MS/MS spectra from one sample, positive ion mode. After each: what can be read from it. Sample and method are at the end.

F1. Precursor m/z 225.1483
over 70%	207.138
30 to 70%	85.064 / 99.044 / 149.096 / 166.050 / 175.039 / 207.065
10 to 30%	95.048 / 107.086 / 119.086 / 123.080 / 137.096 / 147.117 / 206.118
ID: Composition C13H21O3+; not identified further. Confidence 0.99. RT 1.6 min.
Annotated peaks: m/z 99.044 C5H7O2+ | m/z 107.086 C8H11+ | m/z 119.086 C9H11+ | m/z 137.096 C9H13O+ (C4H8O2 lost) | m/z 147.117 C11H15+ (C2H6O3 lost) | m/z 149.096 C10H13O+ (C3H8O2 lost) | m/z 207.138 C13H19O2+ (H2O lost)

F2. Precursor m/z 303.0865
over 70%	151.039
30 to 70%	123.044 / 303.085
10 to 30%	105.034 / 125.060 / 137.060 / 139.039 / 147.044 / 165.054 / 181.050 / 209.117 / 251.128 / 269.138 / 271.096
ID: Composition C16H15O6+; not identified further. Confidence 0.98. RT 1.6 min.
Annotated peaks: m/z 105.034 C7H5O+ | m/z 123.044 C7H7O2+ | m/z 125.060 C7H9O2+ | m/z 137.060 C8H9O2+ | m/z 139.039 C7H7O3+ | m/z 147.044 C9H7O2+ | m/z 151.039 C8H7O3+ | m/z 165.054 C9H9O3+ | m/z 181.050 C9H9O4+ | m/z 303.085 C16H15O6+ precursor

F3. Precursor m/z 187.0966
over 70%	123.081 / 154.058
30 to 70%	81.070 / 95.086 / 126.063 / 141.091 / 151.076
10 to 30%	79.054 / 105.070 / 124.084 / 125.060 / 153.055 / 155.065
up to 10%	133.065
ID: Ion C9H15O4+, likely [M+H]+ of C9H14O4; structure open. Confidence 0.94. RT 1.6 min.
Annotated peaks: m/z 79.054 C6H7+ | m/z 81.070 C6H9+ | m/z 95.086 C7H11+ (C2H4O4 lost) | m/z 105.070 C8H9+ (CH6O4 lost) | m/z 125.060 C7H9O2+ (C2H6O2 lost) | m/z 133.065 C9H9O+ (3 H2O lost) | m/z 141.091 C8H13O2+ (CH2O2 lost) | m/z 151.076 C9H11O2+ (2 H2O lost) | m/z 153.055 C8H9O3+ (CH6O lost)

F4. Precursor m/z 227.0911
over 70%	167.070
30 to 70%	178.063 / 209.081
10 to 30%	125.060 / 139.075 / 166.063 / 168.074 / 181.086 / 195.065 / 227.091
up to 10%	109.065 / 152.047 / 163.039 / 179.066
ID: Composition C11H15O5+; not identified further. Confidence 1.00. RT 1.6 min.
Annotated peaks: m/z 109.065 C7H9O+ | m/z 125.060 C7H9O2+ | m/z 139.075 C8H11O2+ (C3H4O3 lost) | m/z 163.039 C9H7O3+ (C2H8O2 lost) | m/z 166.063 C9H10O3+• | m/z 167.070 C9H11O3+ (C2H4O2 lost) | m/z 178.063 C10H10O3+• | m/z 181.086 C10H13O3+ (CH2O2 lost) | m/z 195.065 C10H11O4+ (CH4O lost) | m/z 209.081 C11H13O4+ (H2O lost) | m/z 227.091 C11H15O5+ precursor

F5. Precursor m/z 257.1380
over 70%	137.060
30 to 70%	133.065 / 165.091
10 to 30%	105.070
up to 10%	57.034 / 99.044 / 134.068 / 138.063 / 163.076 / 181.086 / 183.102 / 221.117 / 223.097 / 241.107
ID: Ion C13H21O5+, likely [M+H]+ of C13H20O5; structure open. Confidence 0.98. RT 1.7 min.
Annotated peaks: m/z 57.034 C3H5O+ | m/z 99.044 C5H7O2+ | m/z 105.070 C8H9+ | m/z 133.065 C9H9O+ | m/z 137.060 C8H9O2+ | m/z 163.076 C10H11O2+ (C3H10O3 lost) | m/z 165.091 C10H13O2+ (C3H8O3 lost) | m/z 181.086 C10H13O3+ (C3H8O2 lost) | m/z 183.102 C10H15O3+ (C3H6O2 lost) | m/z 221.117 C13H17O3+ (2 H2O lost) | m/z 223.097 C12H15O4+ (CH6O lost) | m/z 241.107 C12H17O5+ (CH4 lost)
Possible structures for C13H20O5 [M+H]+ (probability): 2-[4-(3-Hydroxypropyl)-2-methoxyphenoxy]-1,3-propanediol, COc1cc(CCCO)ccc1OC(CO)CO 18% | not listed 82%

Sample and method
Source: Homo sapiens
Acquired on: Q Exactive
Extract: ethanol-water (9:1)
Method: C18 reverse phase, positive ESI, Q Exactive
Material: oral cavity swab
Time: day 2
MassIVE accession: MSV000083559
